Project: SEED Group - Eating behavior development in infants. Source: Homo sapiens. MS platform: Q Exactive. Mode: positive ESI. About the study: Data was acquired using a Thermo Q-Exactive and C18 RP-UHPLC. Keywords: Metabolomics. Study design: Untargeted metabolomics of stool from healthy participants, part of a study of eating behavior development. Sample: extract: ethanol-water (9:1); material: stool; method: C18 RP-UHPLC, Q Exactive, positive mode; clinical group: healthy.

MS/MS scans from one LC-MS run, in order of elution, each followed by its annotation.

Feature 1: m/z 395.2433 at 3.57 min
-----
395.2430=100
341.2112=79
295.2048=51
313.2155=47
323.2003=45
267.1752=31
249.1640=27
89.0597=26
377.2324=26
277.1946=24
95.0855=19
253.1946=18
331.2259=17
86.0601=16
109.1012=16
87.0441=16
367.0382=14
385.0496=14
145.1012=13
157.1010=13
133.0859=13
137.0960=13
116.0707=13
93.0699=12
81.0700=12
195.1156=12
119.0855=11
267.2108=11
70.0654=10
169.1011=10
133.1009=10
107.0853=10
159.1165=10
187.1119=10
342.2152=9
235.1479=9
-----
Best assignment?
Level 4: C22H35O6+.
Peaks: 395.2430 precursor; 377.2324 C22H33O5+ (loss of H2O); 341.2112 C22H29O3+ (loss of 3 H2O); 331.2259 C21H31O3+ (loss of CH2O2 + H2O); 323.2003 C22H27O2+ (loss of H8O4); 313.2155 C21H29O2+ (loss of CH6O4); 295.2048 C21H27O+; 277.1946 C21H25+; 267.2108 C20H27+; 267.1752 C19H23O+; 253.1946 C19H25+; 249.1640 C19H21+; 187.1119 C13H15O+; 169.1011 C13H13+; 159.1165 C12H15+; 157.1010 C12H13+; 145.1012 C11H13+; 137.0960 C9H13O+; 119.0855 C9H11+; 109.1012 C8H13+; 107.0853 C8H11+; 95.0855 C7H11+; 93.0699 C7H9+; 87.0441 C4H7O2+; 81.0700 C6H9+

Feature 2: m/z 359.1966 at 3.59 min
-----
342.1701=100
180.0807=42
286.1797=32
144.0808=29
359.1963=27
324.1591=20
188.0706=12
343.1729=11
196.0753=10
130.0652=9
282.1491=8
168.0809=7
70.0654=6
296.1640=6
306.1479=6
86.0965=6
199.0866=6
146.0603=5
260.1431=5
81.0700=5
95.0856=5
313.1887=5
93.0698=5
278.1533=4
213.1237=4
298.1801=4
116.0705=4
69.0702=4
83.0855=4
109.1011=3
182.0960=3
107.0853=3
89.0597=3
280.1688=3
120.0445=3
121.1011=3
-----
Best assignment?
Best ion formula, uncertain: C20H27N2O4+.
Peaks: 359.1963 precursor; 342.1701 C20H24NO4+ (loss of NH3); 324.1591 C20H22NO3+ (loss of H2O + NH3); 306.1479 C20H20NO2+ (loss of 2 H2O + NH3); 296.1640 C19H22NO2+ (loss of CH5NO2); 286.1797 C18H24NO2+ (loss of C2H3NO2); 282.1491 C18H20NO2+ (loss of C2H7NO2); 278.1533 C19H20NO+ (loss of CH7NO3); 260.1431 C19H18N+ (loss of CH9NO4); 213.1237 C10H17N2O3+; 199.0866 C12H11N2O+; 196.0753 C13H10NO+; 188.0706 C11H10NO2+; 180.0807 C13H10N+; 168.0809 C12H10N+; 146.0603 C9H8NO+; 144.0808 C10H10N+; 130.0652 C9H8N+; 95.0856 C7H11+; 93.0698 C7H9+; 86.0965 C5H12N+; 81.0700 C6H9+; 70.0654 C4H8N+

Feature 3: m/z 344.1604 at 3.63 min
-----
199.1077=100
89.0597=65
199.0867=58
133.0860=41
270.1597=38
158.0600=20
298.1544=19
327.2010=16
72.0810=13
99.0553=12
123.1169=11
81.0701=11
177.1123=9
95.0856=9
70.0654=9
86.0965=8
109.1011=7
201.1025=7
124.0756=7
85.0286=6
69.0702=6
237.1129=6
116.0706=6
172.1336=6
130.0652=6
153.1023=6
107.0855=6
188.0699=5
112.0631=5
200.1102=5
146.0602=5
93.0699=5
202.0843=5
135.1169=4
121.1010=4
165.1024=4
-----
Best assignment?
Likely formula C18H21N3O4 ([M+H]+, ion C18H22N3O4+).
Peaks: 298.1544 C17H20N3O2+ (loss of CH2O2); 270.1597 C16H20N3O+ (loss of C2H2O3); 237.1129 C13H17O4+; 201.1025 C12H13N2O+; 199.1077 C9H15N2O3+; 199.0867 C12H11N2O+; 188.0699 C11H10NO2+; 165.1024 C9H13N2O+; 158.0600 C10H8NO+; 153.1023 C8H13N2O+; 146.0602 C9H8NO+; 135.1169 C10H15+; 130.0652 C9H8N+; 124.0756 C7H10NO+; 123.1169 C9H15+; 121.1010 C9H13+; 116.0706 C5H10NO2+; 109.1011 C8H13+; 107.0855 C8H11+; 99.0553 C4H7N2O+; 95.0856 C7H11+; 93.0699 C7H9+; 86.0965 C5H12N+; 85.0286 C4H5O2+; 81.0701 C6H9+; 72.0810 C4H10N+; 70.0654 C4H8N+; 69.0702 C5H9+

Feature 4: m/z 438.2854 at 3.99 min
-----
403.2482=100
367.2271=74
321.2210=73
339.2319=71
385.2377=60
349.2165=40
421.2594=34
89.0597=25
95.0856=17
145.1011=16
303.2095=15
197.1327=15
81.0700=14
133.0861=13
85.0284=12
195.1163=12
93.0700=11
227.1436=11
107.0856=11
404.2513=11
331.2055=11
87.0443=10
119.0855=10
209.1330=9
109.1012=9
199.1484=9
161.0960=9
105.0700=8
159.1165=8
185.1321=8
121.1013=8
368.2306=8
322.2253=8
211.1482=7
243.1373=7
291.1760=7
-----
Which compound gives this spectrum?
Composition C24H40NO6+; not identified further. Class: Steroids and steroid derivatives.
Peaks: 421.2594 C24H37O6+ (loss of NH3); 403.2482 C24H35O5+ (loss of H2O + NH3); 385.2377 C24H33O4+ (loss of 2 H2O + NH3); 367.2271 C24H31O3+ (loss of H9NO3); 349.2165 C24H29O2+ (loss of H11NO4); 339.2319 C23H31O2+ (loss of CH9NO4); 321.2210 C23H29O+; 303.2095 C23H27+; 227.1436 C16H19O+; 211.1482 C16H19+; 209.1330 C16H17+; 199.1484 C15H19+; 197.1327 C15H17+; 195.1163 C15H15+; 185.1321 C14H17+; 161.0960 C11H13O+; 159.1165 C12H15+; 145.1011 C11H13+; 121.1013 C9H13+; 119.0855 C9H11+; 109.1012 C8H13+; 107.0856 C8H11+; 105.0700 C8H9+; 95.0856 C7H11+; 93.0700 C7H9+; 87.0443 C4H7O2+; 85.0284 C4H5O2+; 81.0700 C6H9+

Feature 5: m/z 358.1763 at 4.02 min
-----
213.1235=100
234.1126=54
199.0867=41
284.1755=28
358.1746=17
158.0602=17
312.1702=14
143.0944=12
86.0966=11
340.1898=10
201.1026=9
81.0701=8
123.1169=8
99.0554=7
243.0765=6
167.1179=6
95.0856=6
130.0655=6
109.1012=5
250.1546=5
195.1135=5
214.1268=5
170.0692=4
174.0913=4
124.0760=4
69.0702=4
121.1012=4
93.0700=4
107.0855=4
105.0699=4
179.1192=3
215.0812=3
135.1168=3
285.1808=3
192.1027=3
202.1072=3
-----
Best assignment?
Formula only (level 4): C19H23N3O4, [M+H]+.
Peaks: 358.1746 precursor; 312.1702 C18H22N3O2+ (loss of CH2O2); 284.1755 C17H22N3O+ (loss of C2H2O3); 250.1546 C13H20N3O2+; 243.0765 C13H11N2O3+; 234.1126 C13H16NO3+; 213.1235 C10H17N2O3+; 201.1026 C12H13N2O+; 199.0867 C12H11N2O+; 195.1135 C10H15N2O2+; 174.0913 C11H12NO+; 167.1179 C9H15N2O+; 158.0602 C10H8NO+; 130.0655 C9H8N+; 124.0760 C7H10NO+; 123.1169 C9H15+; 109.1012 C8H13+; 99.0554 C4H7N2O+; 95.0856 C7H11+; 86.0966 C5H12N+; 81.0701 C6H9+; 69.0702 C5H9+

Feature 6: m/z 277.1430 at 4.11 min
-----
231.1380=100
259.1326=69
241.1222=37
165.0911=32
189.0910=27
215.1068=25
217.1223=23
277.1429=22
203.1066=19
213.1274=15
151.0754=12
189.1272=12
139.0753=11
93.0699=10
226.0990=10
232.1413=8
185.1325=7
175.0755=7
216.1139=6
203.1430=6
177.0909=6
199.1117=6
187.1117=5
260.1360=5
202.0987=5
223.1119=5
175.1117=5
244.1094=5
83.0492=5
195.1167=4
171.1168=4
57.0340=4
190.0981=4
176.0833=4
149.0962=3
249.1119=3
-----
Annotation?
Composition C16H21O4+; not identified further.
Peaks: 277.1429 precursor; 259.1326 C16H19O3+ (loss of H2O); 241.1222 C16H17O2+ (loss of 2 H2O); 231.1380 C15H19O2+ (loss of CH2O2); 223.1119 C16H15O+ (loss of 3 H2O); 217.1223 C14H17O2+ (loss of C2H4O2); 215.1068 C14H15O2+ (loss of C2H6O2); 213.1274 C15H17O+ (loss of CH2O2 + H2O); 203.1430 C14H19O+ (loss of C2H2O3); 203.1066 C13H15O2+ (loss of C3H6O2); 199.1117 C14H15O+ (loss of C2H6O3); 195.1167 C15H15+ (loss of CH6O4); 189.1272 C13H17O+ (loss of C3H4O3); 189.0910 C12H13O2+ (loss of C4H8O2); 187.1117 C13H15O+ (loss of C3H6O3); 185.1325 C14H17+ (loss of C2H4O4); 177.0909 C11H13O2+; 175.1117 C12H15O+; 175.0755 C11H11O2+; 165.0911 C10H13O2+; 151.0754 C9H11O2+; 139.0753 C8H11O2+; 93.0699 C7H9+; 83.0492 C5H7O+

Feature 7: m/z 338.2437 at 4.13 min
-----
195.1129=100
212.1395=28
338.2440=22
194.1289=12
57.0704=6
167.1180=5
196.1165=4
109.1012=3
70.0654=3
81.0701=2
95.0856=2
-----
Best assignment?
Likely formula C18H31N3O3 ([M+H]+, ion C18H32N3O3+).
Peaks: 338.2440 precursor; 212.1395 C10H18N3O2+; 195.1129 C10H15N2O2+; 194.1289 C10H16N3O+; 167.1180 C9H15N2O+; 57.0704 C4H9+

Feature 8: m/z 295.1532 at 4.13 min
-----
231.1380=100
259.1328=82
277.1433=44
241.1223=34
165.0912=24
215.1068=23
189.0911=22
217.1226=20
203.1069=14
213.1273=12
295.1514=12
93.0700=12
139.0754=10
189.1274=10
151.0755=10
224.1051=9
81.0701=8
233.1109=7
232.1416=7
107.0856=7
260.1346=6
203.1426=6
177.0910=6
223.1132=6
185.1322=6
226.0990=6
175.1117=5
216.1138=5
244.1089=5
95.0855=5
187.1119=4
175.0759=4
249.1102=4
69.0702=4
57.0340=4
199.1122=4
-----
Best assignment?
Likely formula C16H22O5 ([M+H]+, ion C16H23O5+).
Peaks: 295.1514 precursor; 277.1433 C16H21O4+ (loss of H2O); 259.1328 C16H19O3+ (loss of 2 H2O); 241.1223 C16H17O2+ (loss of 3 H2O); 231.1380 C15H19O2+ (loss of CH2O2 + H2O); 217.1226 C14H17O2+ (loss of C2H6O3); 215.1068 C14H15O2+ (loss of C2H8O3); 213.1273 C15H17O+ (loss of CH6O4); 203.1426 C14H19O+ (loss of C2H4O4); 203.1069 C13H15O2+ (loss of C3H8O3); 199.1122 C14H15O+ (loss of C2H8O4); 189.1274 C13H17O+; 189.0911 C12H13O2+; 187.1119 C13H15O+; 185.1322 C14H17+; 177.0910 C11H13O2+; 175.1117 C12H15O+; 175.0759 C11H11O2+; 165.0912 C10H13O2+; 151.0755 C9H11O2+; 139.0754 C8H11O2+; 107.0856 C8H11+; 95.0855 C7H11+; 93.0700 C7H9+; 81.0701 C6H9+; 69.0702 C5H9+; 57.0340 C3H5O+
Chance of each structure for C16H22O5 [M+H]+: Tocopheronic acid, CC1=C(C)C(=O)C(CCC(C)(O)CCC(=O)O)=C(C)C1=O (0.48); not listed (0.52)
